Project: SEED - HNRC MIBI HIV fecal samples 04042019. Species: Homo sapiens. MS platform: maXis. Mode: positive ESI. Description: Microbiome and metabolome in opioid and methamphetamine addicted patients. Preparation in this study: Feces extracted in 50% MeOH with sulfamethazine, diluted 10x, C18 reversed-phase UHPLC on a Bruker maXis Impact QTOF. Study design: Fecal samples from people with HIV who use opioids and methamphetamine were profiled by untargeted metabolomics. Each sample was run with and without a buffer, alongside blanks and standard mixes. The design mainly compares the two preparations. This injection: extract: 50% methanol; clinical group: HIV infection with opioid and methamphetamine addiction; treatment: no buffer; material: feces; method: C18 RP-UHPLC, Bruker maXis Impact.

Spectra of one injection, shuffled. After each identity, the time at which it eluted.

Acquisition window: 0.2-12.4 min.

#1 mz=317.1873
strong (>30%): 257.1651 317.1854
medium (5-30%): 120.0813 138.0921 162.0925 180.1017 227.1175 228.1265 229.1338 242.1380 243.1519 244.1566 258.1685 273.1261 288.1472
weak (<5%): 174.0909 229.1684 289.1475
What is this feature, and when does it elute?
Ion C18H25N2O3+, likely [M+H]+ of C18H24N2O3; structure open. Eluted at 5.0 min.
Peaks:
m/z 317.1854 C18H25N2O3+ (precursor)
m/z 288.1472 C16H20N2O3+•
m/z 257.1651 C16H21N2O+
m/z 244.1566 C15H20N2O+•
m/z 229.1338 C14H17N2O+
m/z 227.1175 C14H15N2O+
m/z 180.1017 C10H14NO2+
m/z 174.0909 C11H12NO+
m/z 162.0925 C10H12NO+
m/z 138.0921 C8H12NO+
m/z 120.0813 C8H10N+

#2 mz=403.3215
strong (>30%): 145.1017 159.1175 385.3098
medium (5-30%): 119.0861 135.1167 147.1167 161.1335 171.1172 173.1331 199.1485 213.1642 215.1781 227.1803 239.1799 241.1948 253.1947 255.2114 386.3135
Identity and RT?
Level 2: C26H46O5 | [M+H-2H2O]+ | CC(CCC(O)CCO)C1CCC2C3C(O)CC4CC(O)CCC4(C)C3CC(O)C12C. Eluted at 5.1 min.
Peaks:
m/z 385.3098 C26H41O2+
m/z 255.2114 C19H27+
m/z 241.1948 C18H25+
m/z 227.1803 C17H23+
m/z 213.1642 C16H21+
m/z 199.1485 C15H19+
m/z 173.1331 C13H17+
m/z 171.1172 C13H15+
m/z 161.1335 C12H17+
m/z 159.1175 C12H15+
m/z 147.1167 C11H15+
m/z 145.1017 C11H13+
m/z 135.1167 C10H15+
m/z 119.0861 C9H11+

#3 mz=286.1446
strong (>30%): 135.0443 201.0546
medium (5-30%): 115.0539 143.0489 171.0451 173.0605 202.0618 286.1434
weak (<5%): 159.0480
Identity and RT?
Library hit: Piperine; C17H19NO3; [M+H]+; O=C(C=CC=Cc1ccc2c(c1)OCO2)N1CCCCC1. Belongs to Alkaloids and derivatives. Eluted at 5.5 min.
Peaks:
m/z 286.1434 C17H20NO3+ (precursor)
m/z 201.0546 C12H9O3+
m/z 173.0605 C11H9O2+
m/z 171.0451 C11H7O2+
m/z 143.0489 C10H7O+
m/z 135.0443 C8H7O2+
m/z 115.0539 C9H7+

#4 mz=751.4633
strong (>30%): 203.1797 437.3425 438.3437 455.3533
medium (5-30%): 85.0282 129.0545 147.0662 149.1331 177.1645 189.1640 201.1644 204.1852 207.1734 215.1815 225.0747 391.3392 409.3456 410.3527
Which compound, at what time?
C41H66O12, [M+H]+: alpha-Hederin or an isomer (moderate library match). CC1OC(OC2C(OC3CCC4(C)C(CCC5(C)C4CC=C4C6CC(C)(C)CCC6(C(=O)O)CCC45C)C3(C)CO)OCC(O)C2O)C(O)C(O)C1O. Eluted at 5.6 min.
Peaks:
m/z 455.3533 C30H47O3+
m/z 437.3425 C30H45O2+
m/z 409.3456 C29H45O+
m/z 203.1797 C15H23+
m/z 201.1644 C15H21+
m/z 189.1640 C14H21+
m/z 177.1645 C13H21+
m/z 149.1331 C11H17+
m/z 147.0662 C6H11O4+
m/z 129.0545 C6H9O3+
m/z 85.0282 C4H5O2+

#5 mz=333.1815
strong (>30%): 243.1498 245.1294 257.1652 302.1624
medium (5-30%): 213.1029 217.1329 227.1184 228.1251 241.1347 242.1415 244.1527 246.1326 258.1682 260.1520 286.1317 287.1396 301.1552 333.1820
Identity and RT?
Ion C18H25N2O4+, likely [M+H]+ of C18H24N2O4; structure open. Eluted at 4.1 min.
Peaks:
m/z 333.1820 C18H25N2O4+ (precursor)
m/z 302.1624 C17H22N2O3+•
m/z 301.1552 C17H21N2O3+
m/z 287.1396 C16H19N2O3+
m/z 286.1317 C16H18N2O3+•
m/z 260.1520 C15H20N2O2+•
m/z 257.1652 C16H21N2O+
m/z 245.1294 C14H17N2O2+
m/z 243.1498 C15H19N2O+
m/z 242.1415 C15H18N2O+•
m/z 241.1347 C15H17N2O+
m/z 228.1251 C14H16N2O+•
m/z 227.1184 C14H15N2O+
m/z 217.1329 C13H17N2O+
m/z 213.1029 C13H13N2O+

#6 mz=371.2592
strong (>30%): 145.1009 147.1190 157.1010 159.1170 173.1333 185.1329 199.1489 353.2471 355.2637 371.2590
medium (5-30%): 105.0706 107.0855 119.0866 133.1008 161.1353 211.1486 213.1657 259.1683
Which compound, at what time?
Composition C24H35O3+; not identified further. Class: Steroids and steroid derivatives. Eluted at 5.1 min.
Peaks:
m/z 371.2590 C24H35O3+ (precursor)
m/z 353.2471 C24H33O2+
m/z 211.1486 C16H19+
m/z 199.1489 C15H19+
m/z 185.1329 C14H17+
m/z 173.1333 C13H17+
m/z 159.1170 C12H15+
m/z 157.1010 C12H13+
m/z 145.1009 C11H13+
m/z 133.1008 C10H13+
m/z 119.0866 C9H11+
m/z 107.0855 C8H11+
m/z 105.0706 C8H9+

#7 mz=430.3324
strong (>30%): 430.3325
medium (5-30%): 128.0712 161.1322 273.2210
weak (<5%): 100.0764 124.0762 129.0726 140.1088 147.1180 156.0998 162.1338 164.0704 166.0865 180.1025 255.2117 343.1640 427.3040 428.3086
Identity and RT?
Composition C27H44NO3+; not identified further. Eluted at 4.2 min.
Peaks:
m/z 430.3325 C27H44NO3+ (precursor)
m/z 273.2210 C19H29O+
m/z 255.2117 C19H27+
m/z 180.1025 C10H14NO2+
m/z 166.0865 C9H12NO2+
m/z 164.0704 C9H10NO2+
m/z 161.1322 C12H17+
m/z 147.1180 C11H15+
m/z 128.0712 C6H10NO2+
m/z 124.0762 C7H10NO+
m/z 100.0764 C5H10NO+

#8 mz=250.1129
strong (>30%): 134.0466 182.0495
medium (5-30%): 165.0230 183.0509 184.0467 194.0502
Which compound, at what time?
Ion C11H16N5S+, likely [M+H]+ of C11H15N5S; structure open. Class: Imidazopyrimidines. Eluted at 4.4 min.
Peaks:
m/z 194.0502 C7H8N5S+
m/z 182.0495 C6H8N5S+
m/z 165.0230 C6H5N4S+
m/z 134.0466 C5H4N5+
Candidates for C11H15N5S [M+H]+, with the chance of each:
N-(3-methylbut-2-enyl)-2-methylsulfanyl-7H-purin-6-amine, CSc1nc(NCC=C(C)C)c2[nH]cnc2n1: 18%
something else: 82%

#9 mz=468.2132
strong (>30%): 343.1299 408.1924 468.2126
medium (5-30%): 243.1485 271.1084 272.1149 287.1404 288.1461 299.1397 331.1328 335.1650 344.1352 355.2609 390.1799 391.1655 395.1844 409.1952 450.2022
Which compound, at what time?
Ion C25H30N3O6+, likely [M+H]+ of C25H29N3O6; structure open. Class: Tetrapyrroles and derivatives. Eluted at 4.7 min.
Peaks:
m/z 468.2126 C25H30N3O6+ (precursor)
m/z 450.2022 C25H28N3O5+
m/z 408.1924 C23H26N3O4+
m/z 391.1655 C23H23N2O4+
m/z 390.1799 C20H26N2O6+•
m/z 343.1299 C18H19N2O5+
m/z 335.1650 C22H23O3+
m/z 331.1328 C22H19O3+
m/z 299.1397 C17H19N2O3+
m/z 288.1461 C13H22NO6+
m/z 287.1404 C16H19N2O3+
m/z 272.1149 C12H18NO6+
m/z 271.1084 C15H15N2O3+
m/z 243.1485 C15H19N2O+
Candidates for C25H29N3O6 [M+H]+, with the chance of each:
CCC1=C(C)C(=Cc2[nH]c(C=C3NC(=O)C(C)=C3CCC(=O)O)c(CCC(=O)O)c2C)NC1=O (in silico): 10%
CCC1=C(C)C(=O)NC1=Cc1[nH]c(C=C2NC(=O)C(C)=C2CCC(=O)O)c(CCC(=O)O)c1C (in silico): 3%
something else: 87%

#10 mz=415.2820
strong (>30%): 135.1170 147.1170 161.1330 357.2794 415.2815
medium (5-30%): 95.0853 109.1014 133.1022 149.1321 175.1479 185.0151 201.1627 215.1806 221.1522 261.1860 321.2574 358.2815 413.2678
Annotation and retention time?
[M+Na]+ of C24H40O4: ChenoDeoxyCholic acid, CC(CCC(=O)O)C1CCC2C3C(O)CC4CC(O)CCC4(C)C3CCC12C, or an isomer much like it. Class: Steroids and steroid derivatives. Eluted at 5.6 min.
Peaks:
m/z 415.2815 C24H40NaO4+ (precursor)
m/z 357.2794 C24H37O2+
m/z 261.1860 C17H25O2+
m/z 221.1522 C12H22NaO2+
m/z 215.1806 C16H23+
m/z 175.1479 C13H19+
m/z 161.1330 C12H17+
m/z 149.1321 C11H17+
m/z 147.1170 C11H15+
m/z 135.1170 C10H15+
m/z 133.1022 C10H13+
m/z 109.1014 C8H13+
m/z 95.0853 C7H11+
Candidates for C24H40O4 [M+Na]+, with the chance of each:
Deoxycholic acid, CC(CCC(=O)O)C1CCC2C3CCC4CC(O)CCC4(C)C3CC(O)C12C: 30%
ChenoDeoxyCholic acid, CC(CCC(=O)O)C1CCC2C3C(O)CC4CC(O)CCC4(C)C3CCC12C: 6%
CC(CCC(=O)O)C1CCC2C3CCC4CC(O)CCC4(C)C3C(O)CC12C: 5%
Hyodeoxycholic acid, CC(CCC(=O)O)C1CCC2C3CC(O)C4CC(O)CCC4(C)C3CCC12C: 3%
something else: 56%

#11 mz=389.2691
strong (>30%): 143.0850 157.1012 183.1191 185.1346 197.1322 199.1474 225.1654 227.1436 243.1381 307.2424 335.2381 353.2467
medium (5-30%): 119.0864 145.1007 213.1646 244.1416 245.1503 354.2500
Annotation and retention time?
Composition C24H37O4+; not identified further. Eluted at 4.8 min.
Peaks:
m/z 353.2467 C24H33O2+
m/z 335.2381 C24H31O+
m/z 307.2424 C23H31+
m/z 243.1381 C16H19O2+
m/z 227.1436 C16H19O+
m/z 225.1654 C17H21+
m/z 213.1646 C16H21+
m/z 197.1322 C15H17+
m/z 157.1012 C12H13+
m/z 145.1007 C11H13+
m/z 143.0850 C11H11+
m/z 119.0864 C9H11+

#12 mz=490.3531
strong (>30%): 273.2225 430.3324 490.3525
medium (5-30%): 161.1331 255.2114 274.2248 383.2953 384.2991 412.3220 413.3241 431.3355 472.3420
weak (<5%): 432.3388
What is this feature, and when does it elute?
Ion C29H48NO5+, likely [M+H]+ of C29H47NO5; structure open. Class: Steroids and steroid derivatives. Eluted at 4.6 min.
Peaks:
m/z 490.3525 C29H48NO5+ (precursor)
m/z 472.3420 C29H46NO4+
m/z 430.3324 C27H44NO3+
m/z 412.3220 C27H42NO2+
m/z 383.2953 C26H39O2+
m/z 273.2225 C19H29O+
m/z 255.2114 C19H27+
m/z 161.1331 C12H17+
Candidates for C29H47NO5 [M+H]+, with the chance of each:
CC(=O)OC1CC(CO)CNC12OC1CC3C4CCC5CC(O)CCC5(C)C4CCC3(C)C1C2C (in silico): 15%
CC(=O)OC1CCC2(C)C(CCC3C2CCC2(C)C3CC3OC4(NCC(CO)CC4O)C(C)C32)C1 (in silico): 3%
something else: 82%

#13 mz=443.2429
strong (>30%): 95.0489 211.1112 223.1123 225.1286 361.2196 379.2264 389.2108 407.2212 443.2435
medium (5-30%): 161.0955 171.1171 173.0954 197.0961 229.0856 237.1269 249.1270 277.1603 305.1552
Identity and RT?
Composition C26H35O6+; not identified further. Eluted at 5.0 min.
Peaks:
m/z 443.2435 C26H35O6+ (precursor)
m/z 407.2212 C26H31O4+
m/z 389.2108 C26H29O3+
m/z 379.2264 C25H31O3+
m/z 277.1603 C20H21O+
m/z 249.1270 C18H17O+
m/z 237.1269 C17H17O+
m/z 229.0856 C14H13O3+
m/z 225.1286 C16H17O+
m/z 223.1123 C16H15O+
m/z 211.1112 C15H15O+
m/z 197.0961 C14H13O+
m/z 171.1171 C13H15+
m/z 161.0955 C11H13O+
m/z 95.0489 C6H7O+
Candidates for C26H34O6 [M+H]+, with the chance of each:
CC12C(=O)CC3C(C)(C1=CCC2c1ccoc1)C(O)C1OCC2(C)C(O)CC(O)C3(C)C12: 18%
CC12CCC3C(C)(C(=O)CC4C(C)(C)C(O)CC(O)C34C)C1=CC(=O)OC2c1ccoc1 (in silico): 3%
something else: 79%

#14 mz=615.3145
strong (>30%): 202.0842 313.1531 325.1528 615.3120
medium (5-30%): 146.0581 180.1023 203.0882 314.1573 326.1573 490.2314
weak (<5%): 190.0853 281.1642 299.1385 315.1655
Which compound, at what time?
Ion C33H44N4NaO6+, likely [M+Na]+ of C33H44N4O6; structure open. Class: Tetrapyrroles and derivatives. Eluted at 5.3 min.
Peaks:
m/z 615.3120 C33H44N4NaO6+ (precursor)
m/z 490.2314 C26H33N3NaO5+
m/z 202.0842 C10H13NNaO2+
m/z 180.1023 C10H14NO2+
m/z 146.0581 C7H9NNaO+
Candidates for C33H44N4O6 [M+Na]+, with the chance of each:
Urobilinogen, CCC1=C(C)C(Cc2[nH]c(Cc3[nH]c(CC4NC(=O)C(C)=C4CC)c(C)c3CCC(=O)O)c(CCC(=O)O)c2C)NC1=O: 56%
CCC1=C(C)C(Cc2[nH]c(Cc3[nH]c(CC4NC(=O)C(CC)=C4C)c(C)c3CCC(=O)O)c(CCC(=O)O)c2C)NC1=O: 16%
something else: 28%

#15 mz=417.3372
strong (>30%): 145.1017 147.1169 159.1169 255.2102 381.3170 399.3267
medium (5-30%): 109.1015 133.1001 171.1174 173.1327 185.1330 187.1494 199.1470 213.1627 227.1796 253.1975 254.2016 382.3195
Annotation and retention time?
Ion C27H45O3+, likely [M+H-2H2O]+ of C27H48O5; structure open. Class: Steroids and steroid derivatives. Eluted at 5.3 min.
Peaks:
m/z 399.3267 C27H43O2+
m/z 381.3170 C27H41O+
m/z 255.2102 C19H27+
m/z 227.1796 C17H23+
m/z 187.1494 C14H19+
m/z 185.1330 C14H17+
m/z 173.1327 C13H17+
m/z 171.1174 C13H15+
m/z 159.1169 C12H15+
m/z 147.1169 C11H15+
m/z 145.1017 C11H13+
m/z 109.1015 C8H13+
Candidates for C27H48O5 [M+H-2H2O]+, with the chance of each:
CC(CO)CC(O)CC(C)C1CCC2C3C(O)CC4CC(O)CCC4(C)C3CC(O)C12C: 6%
Latimerol, CC(CCCC(CO)CO)C1CCC2C3C(O)CC4CC(O)CCC4(C)C3CC(O)C12C: 5%
5beta-Bufol, CC(CCCC(C)(O)CO)C1CCC2C3C(O)CC4CC(O)CCC4(C)C3CC(O)C12C: 4%
something else: 85%

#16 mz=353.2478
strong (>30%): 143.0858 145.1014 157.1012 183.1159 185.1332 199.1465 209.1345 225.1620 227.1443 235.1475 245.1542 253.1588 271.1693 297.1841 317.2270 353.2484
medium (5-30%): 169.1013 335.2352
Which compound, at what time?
Composition C24H33O2+; not identified further. Class: Steroids and steroid derivatives. Possibly formed in the source. Eluted at 4.8 min.
Peaks:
m/z 353.2484 C24H33O2+ (precursor)
m/z 317.2270 C24H29+
m/z 297.1841 C20H25O2+
m/z 271.1693 C18H23O2+
m/z 253.1588 C18H21O+
m/z 245.1542 C16H21O2+
m/z 235.1475 C18H19+
m/z 227.1443 C16H19O+
m/z 185.1332 C14H17+
m/z 169.1013 C13H13+
m/z 157.1012 C12H13+
m/z 145.1014 C11H13+
m/z 143.0858 C11H11+

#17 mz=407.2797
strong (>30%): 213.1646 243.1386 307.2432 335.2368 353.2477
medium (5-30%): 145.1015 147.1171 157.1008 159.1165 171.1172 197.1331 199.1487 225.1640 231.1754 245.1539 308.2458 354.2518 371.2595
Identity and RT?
Level 2: 3-alpha-7-beta-12-keto | C24H38O5 | [M+H]+ | CC(CCC(=O)O)C1CCC2C3C(O)CC4CC(O)CCC4(C)C3CC(=O)C12C. Class: Lipids and lipid-like molecules / Steroids and steroid derivatives. Eluted at 4.8 min.
Peaks:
m/z 371.2595 C24H35O3+
m/z 353.2477 C24H33O2+
m/z 335.2368 C24H31O+
m/z 307.2432 C23H31+
m/z 245.1539 C16H21O2+
m/z 231.1754 C16H23O+
m/z 213.1646 C16H21+
m/z 199.1487 C15H19+
m/z 197.1331 C15H17+
m/z 171.1172 C13H15+
m/z 159.1165 C12H15+
m/z 157.1008 C12H13+
m/z 147.1171 C11H15+
m/z 145.1015 C11H13+

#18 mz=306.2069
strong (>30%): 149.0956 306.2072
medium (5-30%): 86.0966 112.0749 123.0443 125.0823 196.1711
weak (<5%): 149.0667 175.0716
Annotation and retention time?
Composition C18H28NO3+; not identified further. Eluted at 5.0 min.
Peaks:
m/z 306.2072 C18H28NO3+ (precursor)
m/z 196.1711 C12H22NO+
m/z 149.0956 C10H13O+
m/z 123.0443 C7H7O2+
m/z 86.0966 C5H12N+

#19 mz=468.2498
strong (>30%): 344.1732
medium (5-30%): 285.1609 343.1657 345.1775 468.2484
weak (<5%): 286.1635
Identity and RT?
Composition C26H34N3O5+; not identified further. Possibly formed in the source. Eluted at 3.8 min.
Peaks:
m/z 468.2484 C26H34N3O5+ (precursor)
m/z 344.1732 C19H24N2O4+•
m/z 343.1657 C19H23N2O4+
m/z 285.1609 C17H21N2O2+

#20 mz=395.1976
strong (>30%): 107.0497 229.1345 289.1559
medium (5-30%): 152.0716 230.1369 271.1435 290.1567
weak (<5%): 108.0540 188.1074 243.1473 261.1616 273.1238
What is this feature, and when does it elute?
Ion C23H27N2O4+, likely [M+H]+ of C23H26N2O4; structure open. Eluted at 4.9 min.
Peaks:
m/z 289.1559 C16H21N2O3+
m/z 273.1238 C15H17N2O3+
m/z 271.1435 C16H19N2O2+
m/z 261.1616 C15H21N2O2+
m/z 229.1345 C14H17N2O+
m/z 188.1074 C12H14NO+
m/z 152.0716 C8H10NO2+
m/z 107.0497 C7H7O+

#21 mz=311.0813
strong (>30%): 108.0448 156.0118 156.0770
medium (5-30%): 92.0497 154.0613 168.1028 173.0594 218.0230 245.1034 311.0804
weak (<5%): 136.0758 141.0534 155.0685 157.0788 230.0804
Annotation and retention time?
Neutral formula C12H14N4O4S ([M+H]+); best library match Sulfadimethoxine, SMILES COc1cc(NS(=O)(=O)c2ccc(N)cc2)nc(OC)n1. Ambiguous: Sulfadoxine (COc1ncnc(NS(=O)(=O)c2ccc(N)cc2)c1OC) fits too. Compound class: Benzenoids > Benzene and substituted derivatives. Eluted at 3.8 min.
Peaks:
m/z 311.0804 C12H15N4O4S+ (precursor)
m/z 245.1034 C12H13N4O2+
m/z 218.0230 C6H8N3O4S+
m/z 156.0770 C6H10N3O2+
m/z 156.0118 C6H6NO2S+
m/z 154.0613 C6H8N3O2+
m/z 108.0448 C6H6NO+
m/z 92.0497 C6H6N+

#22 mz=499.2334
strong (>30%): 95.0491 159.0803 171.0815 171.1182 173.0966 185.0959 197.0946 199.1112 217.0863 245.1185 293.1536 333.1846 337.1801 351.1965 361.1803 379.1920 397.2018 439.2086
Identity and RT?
Composition C28H35O8+; not identified further. Eluted at 4.9 min.
Peaks:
m/z 397.2018 C24H29O5+
m/z 379.1920 C24H27O4+
m/z 361.1803 C24H25O3+
m/z 351.1965 C23H27O3+
m/z 337.1801 C22H25O3+
m/z 333.1846 C23H25O2+
m/z 293.1536 C20H21O2+
m/z 245.1185 C15H17O3+
m/z 217.0863 C13H13O3+
m/z 199.1112 C14H15O+
m/z 185.0959 C13H13O+
m/z 173.0966 C12H13O+
m/z 171.1182 C13H15+
m/z 171.0815 C12H11O+
m/z 159.0803 C11H11O+
m/z 95.0491 C6H7O+

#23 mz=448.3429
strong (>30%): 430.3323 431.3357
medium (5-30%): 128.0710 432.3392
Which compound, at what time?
Composition C27H46NO4+; not identified further. Class: Steroids and steroid derivatives. Eluted at 4.2 min.
Peaks:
m/z 430.3323 C27H44NO3+
m/z 128.0710 C6H10NO2+

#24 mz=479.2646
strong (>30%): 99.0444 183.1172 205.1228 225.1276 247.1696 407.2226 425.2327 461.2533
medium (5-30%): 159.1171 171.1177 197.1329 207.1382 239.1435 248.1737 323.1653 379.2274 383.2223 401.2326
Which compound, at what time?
Composition C26H39O8+; not identified further. Eluted at 4.2 min.
Peaks:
m/z 461.2533 C26H37O7+
m/z 425.2327 C26H33O5+
m/z 407.2226 C26H31O4+
m/z 401.2326 C24H33O5+
m/z 383.2223 C24H31O4+
m/z 379.2274 C25H31O3+
m/z 247.1696 C16H23O2+
m/z 239.1435 C17H19O+
m/z 225.1276 C16H17O+
m/z 207.1382 C13H19O2+
m/z 205.1228 C13H17O2+
m/z 197.1329 C15H17+
m/z 183.1172 C14H15+
m/z 171.1177 C13H15+
m/z 159.1171 C12H15+
m/z 99.0444 C5H7O2+

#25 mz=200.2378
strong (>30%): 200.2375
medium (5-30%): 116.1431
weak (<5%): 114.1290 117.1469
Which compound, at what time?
Composition C13H30N+; not identified further. Class: Organonitrogen compounds. Eluted at 4.5 min.
Peaks:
m/z 200.2375 C13H30N+ (precursor)
m/z 116.1431 C7H18N+
m/z 114.1290 C7H16N+

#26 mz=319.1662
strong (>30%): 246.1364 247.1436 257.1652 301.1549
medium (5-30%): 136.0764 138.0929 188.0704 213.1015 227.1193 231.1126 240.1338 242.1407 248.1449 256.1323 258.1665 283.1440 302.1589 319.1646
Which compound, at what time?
Ion C17H23N2O4+, likely [M+H]+ of C17H22N2O4; structure open. Eluted at 3.4 min.
Peaks:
m/z 319.1646 C17H23N2O4+ (precursor)
m/z 301.1549 C17H21N2O3+
m/z 283.1440 C17H19N2O2+
m/z 257.1652 C16H21N2O+
m/z 247.1436 C14H19N2O2+
m/z 246.1364 C14H18N2O2+•
m/z 242.1407 C12H20NO4+
m/z 231.1126 C13H15N2O2+
m/z 227.1193 C14H15N2O+
m/z 188.0704 C11H10NO2+
m/z 136.0764 C8H10NO+

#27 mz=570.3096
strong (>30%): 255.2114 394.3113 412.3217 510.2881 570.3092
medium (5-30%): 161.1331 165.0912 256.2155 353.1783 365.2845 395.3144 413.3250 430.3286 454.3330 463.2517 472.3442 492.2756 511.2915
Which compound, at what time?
Ion C29H48NO8S+, likely [M+H]+ of C29H47NO8S; structure open. Class: Steroids and steroid derivatives. Eluted at 4.5 min.
Peaks:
m/z 570.3092 C29H48NO8S+ (precursor)
m/z 510.2881 C27H44NO6S+
m/z 472.3442 C29H46NO4+
m/z 463.2517 C26H39O5S+
m/z 412.3217 C27H42NO2+
m/z 394.3113 C27H40NO+
m/z 365.2845 C26H37O+
m/z 353.1783 C19H29O4S+
m/z 255.2114 C19H27+
m/z 165.0912 C10H13O2+
m/z 161.1331 C12H17+
